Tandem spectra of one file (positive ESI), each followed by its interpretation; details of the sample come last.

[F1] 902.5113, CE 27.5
(543.3683;999) "C33H51O6+",(283.1539;958) "C15H23O5+",(335.2580;935) "C21H35O3+",(81.0706;511) "C6H9+",(93.0705;498) "C7H9+",(67.0551;488) "C5H7+",(95.0861;440) "C7H11+",(79.0549;428) "C6H7+",(107.0859;306) "C8H11+",(91.0548;259) "C7H7+"
(163.1120;247) "C11H15O+",(135.1170;230) "C10H15+",(121.1014;225) "C9H13+",(105.0702;203) "C8H9+"
C45H76NO17+; most likely C45H72O17 as [M+NH4]+. No structure assigned.

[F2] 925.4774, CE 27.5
(925.4767;999) "precursor",(405.1371;70) "C15H26NaO11+",(631.2555;63) "C27H44NaO15+",(97.0290;60) "C5H5O2+",(85.0292;46) "C4H5O2+",(469.2037;46) "C21H34NaO10+",(347.0953;43) "C12H20NaO10+",(535.2883;42),(697.3398;40) "C33H54NaO14+",(93.0706;37) "C7H9+"
(81.0707;30) "C6H9+",(91.0397;30) "C3H7O3+",(91.0550;29) "C7H7+",(73.0293;27) "C3H5O2+"
C45H74NaO18+; most likely C45H74O18 as [M+Na]+. No structure assigned.

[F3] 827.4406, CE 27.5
(827.4398;999) "precursor",(501.2321;132),(349.1992;60) "C18H30NaO5+",(567.2803;55) "C29H43O11+",(81.0707;54) "C6H9+",(67.0551;51) "C5H7+",(85.0291;51) "C4H5O2+",(97.0292;50) "C5H5O2+",(79.0550;47) "C6H7+",(81.0343;47) "C5H5O+"
(61.0293;41) "C2H5O2+",(93.0703;39) "C7H9+",(91.0549;38) "C7H7+",(243.0857;33) "C11H15O6+"
C40H68NaO16+; most likely C40H68O16 as [M+Na]+. No structure assigned.

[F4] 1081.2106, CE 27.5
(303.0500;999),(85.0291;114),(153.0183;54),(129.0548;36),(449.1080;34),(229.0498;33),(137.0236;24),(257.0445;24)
Unassigned.

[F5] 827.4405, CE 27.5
(827.4392;999) "precursor",(741.3663;277) "C35H58NaO15+ (C5H10O lost)",(501.2312;244) "C22H38NaO11+",(723.3915;127) "C36H60NaO13+ (C4H8O3 lost)",(301.0898;100) "C11H18NaO8+",(529.2254;97) "C23H38NaO12+",(283.1521;96) "C13H24NaO5+",(573.2527;88),(699.3553;83) "C33H56NaO14+ (C7H12O2 lost)",(481.2038;71) "C22H34NaO10+"
(85.0291;56) "C4H5O2+",(67.0551;55) "C5H7+",(385.1834;54) "C17H30NaO8+",(381.1889;48) "C18H30NaO7+"
C40H68NaO16+; most likely C40H68O16 as [M+Na]+. No structure assigned.

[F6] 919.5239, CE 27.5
(919.5229;999) "precursor",(501.2309;72) "C22H38NaO11+",(663.2830;70) "C28H48NaO16+",(659.3627;44),(405.1369;40) "C15H26NaO11+",(497.3076;35) "C25H46NaO8+",(97.0290;34) "C5H5O2+",(85.0290;31) "C4H5O2+",(757.4704;23) "C38H70NaO13+ (C6H10O5 lost)",(347.0944;22) "C12H20NaO10+"
(73.0291;19) "C3H5O2+",(81.0342;19) "C5H5O+",(91.0396;17) "C3H7O3+",(69.0343;15) "C4H5O+"
C44H80NaO18+; most likely C44H80O18 as [M+Na]+. No structure assigned. Class: Saccharolipids.

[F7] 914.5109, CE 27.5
(555.3678;999) "C34H51O6+",(105.0703;244) "C8H9+",(275.2006;234) "C18H27O2+",(281.1745;222) "C16H25O4+",(91.0547;210) "C7H7+",(81.0706;188) "C6H9+",(93.0704;178) "C7H9+",(79.0549;175) "C6H7+",(67.0550;149) "C5H7+",(119.0857;144) "C9H11+"
(133.1013;135) "C10H13+",(97.0653;134) "C6H9O+",(95.0861;125) "C7H11+",(349.2375;124) "C21H33O4+"
C46H76NO17+; most likely C46H72O17 as [M+NH4]+. No structure assigned.

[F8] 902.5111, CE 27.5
(283.1540;999) "C15H23O5+",(543.3680;989) "C33H51O6+",(335.2580;859) "C21H35O3+",(227.1278;627) "C12H19O4+",(163.1118;556) "C11H15O+",(135.1169;487) "C10H15+",(93.0704;455) "C7H9+",(95.0861;440) "C7H11+",(81.0706;384) "C6H9+",(67.0551;368) "C5H7+"
(79.0549;310) "C6H7+",(145.1012;280) "C11H13+",(107.0860;277) "C8H11+",(121.1014;182) "C9H13+"
C45H76NO17+; most likely C45H72O17 as [M+NH4]+. No structure assigned.

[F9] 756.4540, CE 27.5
(559.3635;999) "C33H51O7+ (C6H15NO6 lost)",(285.1698;646) "C15H25O5+",(105.0704;613) "C8H9+",(275.2008;574) "C18H27O2+",(541.3530;569),(91.0549;502) "C7H7+",(81.0706;452) "C6H9+",(81.0342;355) "C5H5O+",(119.0859;349) "C9H11+",(349.2376;342) "C21H33O4+"
(133.1014;337) "C10H13+",(67.0551;323) "C5H7+",(79.0550;301) "C6H7+",(267.1594;296) "C15H23O4+"
C39H66NO13+; most likely C39H62O13 as [M+NH4]+. No structure assigned.

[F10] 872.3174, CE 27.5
(85.0290;999) "C4H5O2+",(167.0340;877) "C8H7O4+",(71.0499;673) "C4H7O+",(129.0547;470) "C6H9O3+",(147.0652;322) "C6H11O4+",(329.0867;217) "C14H17O9+",(91.0548;212) "C7H7+",(164.0918;155) "C6H14NO4+",(309.1175;149) "C12H21O9+",(185.0445;137) "C8H9O5+"
(97.0290;95) "C5H5O2+",(83.0497;92) "C5H7O+",(273.0969;62) "C12H17O7+",(81.0341;58) "C5H5O+"
Ion formula C39H54NO21+; adduct and structure open.

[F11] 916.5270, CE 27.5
(539.3736;999) "C34H51O5+",(93.0705;674) "C7H9+",(281.1749;639) "C16H25O4+",(79.0550;632) "C6H7+",(91.0549;629) "C7H7+",(105.0704;609) "C8H9+",(259.2061;559) "C18H27O+",(147.1169;483) "C11H15+",(119.0860;480) "C9H11+",(81.0706;478) "C6H9+"
(67.0551;465) "C5H7+",(333.2427;376) "C21H33O3+",(557.3835;368) "C34H53O6+",(95.0862;315) "C7H11+"
C46H78NO17+; most likely C46H74O17 as [M+NH4]+. No structure assigned.

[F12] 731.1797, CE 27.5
(377.0843;999) "C16H18NaO9+",(215.0528;41) "C7H12NaO6+",(163.0391;34),(378.0867;27)
Ion formula C32H36NaO18+; adduct and structure open. Class: Organooxygen compounds.

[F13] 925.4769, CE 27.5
(925.4762;999) "precursor",(469.2055;66),(631.2600;63) "C29H43O15+",(405.1364;54) "C15H26NaO11+",(85.0291;50) "C4H5O2+",(97.0290;46) "C5H5O2+",(535.2862;31) "C27H44NaO9+",(69.0344;28) "C4H5O+",(73.0292;28) "C3H5O2+",(93.0704;27) "C7H9+"
(347.0951;26) "C12H20NaO10+",(81.0342;24) "C5H5O+",(81.0708;24) "C6H9+",(91.0395;23) "C3H7O3+"
C45H74NaO18+; most likely C45H74O18 as [M+Na]+. No structure assigned.

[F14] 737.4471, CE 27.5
(543.3678;999) "C33H51O6+ (C7H14O6 lost)",(525.3572;753) "C33H49O5+",(67.0551;589) "C5H7+",(81.0706;525) "C6H9+",(93.0704;447) "C7H9+",(91.0548;413) "C7H7+",(79.0549;407) "C6H7+",(95.0861;381) "C7H11+",(105.0703;322) "C8H9+",(55.0551;314) "C4H7+"
(131.0855;298) "C10H11+",(119.0859;293) "C9H11+",(575.3948;291) "C34H55O7+ (C6H10O5 lost)",(145.1011;262) "C11H13+"
Ion formula C40H65O12+; adduct and structure open.

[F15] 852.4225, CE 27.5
(493.2796;999) "C27H41O8+",(283.1540;354) "C15H23O5+",(81.0342;352) "C5H5O+",(211.1329;266) "C12H19O3+",(285.1696;251) "C15H25O5+",(193.1224;208) "C12H17O2+",(475.2693;194) "C27H39O7+",(81.0705;173) "C6H9+",(93.0704;171) "C7H9+",(91.0548;161) "C7H7+"
(85.0291;159) "C4H5O2+",(79.0549;153) "C6H7+",(83.0862;148) "C6H11+",(95.0497;129) "C6H7O+"
C39H66NO19+; most likely C39H62O19 as [M+NH4]+. No structure assigned.

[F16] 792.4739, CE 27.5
(479.3007;999) "C27H43O7+",(81.0706;837) "C6H9+",(81.0342;666) "C5H5O+",(285.1697;626) "C15H25O5+",(67.0550;597) "C5H7+",(559.3632;576),(91.0548;553) "C7H7+",(79.0550;520) "C6H7+",(93.0704;502) "C7H9+",(211.1328;461) "C12H19O3+"
(193.1224;431) "C12H17O2+",(105.0703;396) "C8H9+",(461.2898;372),(95.0497;350) "C6H7O+"
C39H70NO15+; most likely C39H66O15 as [M+NH4]+. No structure assigned.

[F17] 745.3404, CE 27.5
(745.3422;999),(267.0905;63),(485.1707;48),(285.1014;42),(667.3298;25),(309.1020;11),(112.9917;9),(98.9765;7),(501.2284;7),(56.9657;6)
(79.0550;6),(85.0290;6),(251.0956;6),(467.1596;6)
No confident match or formula.

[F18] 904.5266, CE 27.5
(545.3836;999) "C33H53O6+",(335.2579;619) "C21H35O3+",(285.1696;418) "C15H25O5+",(81.0705;386) "C6H9+",(67.0551;376) "C5H7+",(81.0342;354) "C5H5O+",(93.0704;321) "C7H9+",(211.1329;317) "C12H19O3+",(79.0549;307) "C6H7+",(95.0860;271) "C7H11+"
(91.0548;266) "C7H7+",(193.1224;242) "C12H17O2+",(85.0291;216) "C4H5O2+",(105.0703;206) "C8H9+"
C45H78NO17+; most likely C45H74O17 as [M+NH4]+. No structure assigned.

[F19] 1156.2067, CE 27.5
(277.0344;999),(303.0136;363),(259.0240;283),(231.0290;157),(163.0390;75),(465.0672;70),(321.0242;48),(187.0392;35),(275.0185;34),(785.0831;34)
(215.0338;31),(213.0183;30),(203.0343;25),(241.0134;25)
No confident match or formula.

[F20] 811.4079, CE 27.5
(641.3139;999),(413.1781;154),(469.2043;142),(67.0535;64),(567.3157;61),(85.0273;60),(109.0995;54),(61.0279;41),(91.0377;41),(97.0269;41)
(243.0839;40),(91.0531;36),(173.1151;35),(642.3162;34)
Unknown.

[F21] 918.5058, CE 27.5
(335.2581;999) "C21H35O3+",(299.1491;968) "C15H23O6+",(81.0706;573) "C6H9+",(67.0550;547) "C5H7+",(93.0705;451) "C7H9+",(559.3630;390) "C33H51O7+",(79.0549;388) "C6H7+",(95.0861;376) "C7H11+",(133.1013;374) "C10H13+",(91.0547;354) "C7H7+"
(703.4042;288),(105.0703;274) "C8H9+",(107.0860;260) "C8H11+",(109.1015;241) "C8H13+"
C45H76NO18+; most likely C45H72O18 as [M+NH4]+. No structure assigned.

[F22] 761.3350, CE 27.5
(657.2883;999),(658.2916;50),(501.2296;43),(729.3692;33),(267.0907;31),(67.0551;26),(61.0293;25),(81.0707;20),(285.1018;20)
Unknown.

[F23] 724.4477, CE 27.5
(81.0705;999) "C6H9+",(469.3160;722) "C26H45O7+",(527.3576;597) "C29H51O8+ (C6H15NO6 lost)",(67.0550;596) "C5H7+",(495.3315;519),(71.0499;493) "C4H7O+",(91.0548;322) "C7H7+",(133.1012;306) "C10H13+",(123.1170;225) "C9H15+",(93.0704;219) "C7H9+"
(301.2004;207) "C16H29O5+",(79.0549;187) "C6H7+",(107.0859;165) "C8H11+",(151.1117;150) "C10H15O+"
C35H66NO14+; most likely C35H62O14 as [M+NH4]+. No structure assigned.

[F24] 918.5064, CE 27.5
(335.2581;999) "C21H35O3+",(299.1492;844) "C15H23O6+",(559.3635;636) "C33H51O7+",(81.0706;512) "C6H9+",(67.0551;480) "C5H7+",(93.0705;437) "C7H9+",(133.1014;394) "C10H13+",(79.0550;332) "C6H7+",(95.0861;324) "C7H11+",(91.0548;319) "C7H7+"
(107.0860;264) "C8H11+",(105.0704;232) "C8H9+",(261.2213;224) "C18H29O+",(109.1015;207) "C8H13+"
C45H76NO18+; most likely C45H72O18 as [M+NH4]+. No structure assigned.

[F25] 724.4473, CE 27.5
(81.0706;999) "C6H9+",(67.0551;636) "C5H7+",(469.3170;556) "C26H45O7+",(71.0499;483) "C4H7O+",(527.3594;475) "C29H51O8+ (C6H15NO6 lost)",(495.3321;451),(91.0548;345) "C7H7+",(133.1013;287) "C10H13+",(123.1170;220) "C9H15+",(93.0704;214) "C7H9+"
(79.0549;199) "C6H7+",(301.2007;180) "C16H29O5+",(107.0859;156) "C8H11+",(105.0703;143) "C8H9+"
C35H66NO14+; most likely C35H62O14 as [M+NH4]+. No structure assigned.

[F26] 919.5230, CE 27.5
(919.5222;999) "precursor",(663.2839;67) "C28H48NaO16+",(501.2308;57) "C22H38NaO11+",(659.3616;42),(497.3099;40),(405.1367;37) "C15H26NaO11+",(85.0291;35) "C4H5O2+",(97.0291;35) "C5H5O2+",(73.0292;19) "C3H5O2+",(69.0344;18) "C4H5O+"
(81.0708;18) "C6H9+",(757.4723;18) "C38H70NaO13+ (C6H10O5 lost)",(91.0397;17) "C3H7O3+",(347.0963;17)
C44H80NaO18+; most likely C44H80O18 as [M+Na]+. No structure assigned. Class: Saccharolipids.

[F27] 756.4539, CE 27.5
(559.3635;999) "C33H51O7+ (C6H15NO6 lost)",(291.1957;719) "C18H27O3+",(269.1750;649) "C15H25O4+",(81.0707;462) "C6H9+",(67.0551;423) "C5H7+",(93.0706;350) "C7H9+",(365.2326;304) "C21H33O5+",(79.0550;302) "C6H7+",(69.0708;240) "C5H9+",(107.0861;220) "C8H11+"
(91.0549;191) "C7H7+",(55.0552;164) "C4H7+",(149.1327;153) "C11H17+",(95.0862;148) "C7H11+"
C39H66NO13+; most likely C39H62O13 as [M+NH4]+. No structure assigned.

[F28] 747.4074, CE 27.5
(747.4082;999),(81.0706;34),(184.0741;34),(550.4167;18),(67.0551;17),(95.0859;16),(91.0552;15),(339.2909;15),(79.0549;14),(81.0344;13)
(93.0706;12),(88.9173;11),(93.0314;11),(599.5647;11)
No confident match or formula.

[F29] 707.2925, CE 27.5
(550.2184;999) "C29H32N3O8+ (C7H11NO3 lost)",(551.2261;497),(568.2288;496) "C29H34N3O9+ (C7H9NO2 lost)",(293.0918;302) "C17H13N2O3+",(657.2549;267) "C35H37N4O9+ (CH6O2 lost)",(397.1396;247) "C21H21N2O6+",(249.1020;219) "C16H13N2O+",(518.1922;202) "C28H28N3O7+ (C8H15NO4 lost)",(166.0864;191) "C9H12NO2+",(339.1346;177) "C19H19N2O4+"
(237.1021;163) "C15H13N2O+",(472.1486;163) "C23H24N2O9+•",(351.0976;161) "C19H15N2O5+",(277.0969;160) "C17H13N2O2+"
C36H43N4O11+; most likely C36H42N4O11 as [M+H]+. No structure assigned.

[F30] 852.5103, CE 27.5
(291.1955;999) "C18H27O3+",(253.1436;799) "C14H21O4+",(365.2327;526) "C21H33O5+",(67.0551;420) "C5H7+",(81.0706;414) "C6H9+",(91.0549;376) "C7H7+",(133.1014;364) "C10H13+",(655.4209;338) "C39H59O8+ (C6H15NO6 lost)",(79.0550;305) "C6H7+",(109.1016;285) "C8H13+"
(105.0704;284) "C8H9+",(273.1851;282) "C18H25O2+",(93.0705;265) "C7H9+",(561.3422;222) "C32H49O8+"
C45H74NO14+; most likely C45H70O14 as [M+NH4]+. No structure assigned.

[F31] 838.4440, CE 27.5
(479.3007;999) "C27H43O7+",(461.2900;652) "C27H41O6+",(269.1749;514) "C15H25O4+",(81.0706;429) "C6H9+",(81.0342;394) "C5H5O+",(67.0551;353) "C5H7+",(93.0705;314) "C7H9+",(211.1330;305) "C12H19O3+",(285.1699;275) "C15H25O5+",(267.1594;267) "C15H23O4+"
(79.0550;241) "C6H7+",(193.1226;241) "C12H17O2+",(91.0549;216) "C7H7+",(85.0291;203) "C4H5O2+"
C39H68NO18+; most likely C39H64O18 as [M+NH4]+. No structure assigned.

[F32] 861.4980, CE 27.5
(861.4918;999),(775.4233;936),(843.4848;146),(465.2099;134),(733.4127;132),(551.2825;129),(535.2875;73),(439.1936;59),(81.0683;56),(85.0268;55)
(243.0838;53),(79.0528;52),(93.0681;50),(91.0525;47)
Unassigned.

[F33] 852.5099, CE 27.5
(291.1953;999) "C18H27O3+",(365.2322;497) "C21H33O5+",(655.4199;472) "C39H59O8+ (C6H15NO6 lost)",(69.0707;235) "C5H9+",(67.0550;210) "C5H7+",(79.0549;189) "C6H7+",(81.0706;182) "C6H9+",(223.1328;168) "C13H19O3+",(93.0704;149) "C7H9+",(91.0548;137) "C7H7+"
(273.1849;126) "C18H25O2+",(105.0702;113) "C8H9+",(97.1016;112) "C7H13+",(107.0859;108) "C8H11+"
C45H74NO14+; most likely C45H70O14 as [M+NH4]+. No structure assigned.

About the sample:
Organism listed for the study: Bergenia purpurascens
Acquired on: Q Exactive
Data set: Reference metabolome of Bergenia purpurascens, several tissues, redundant spectra removed
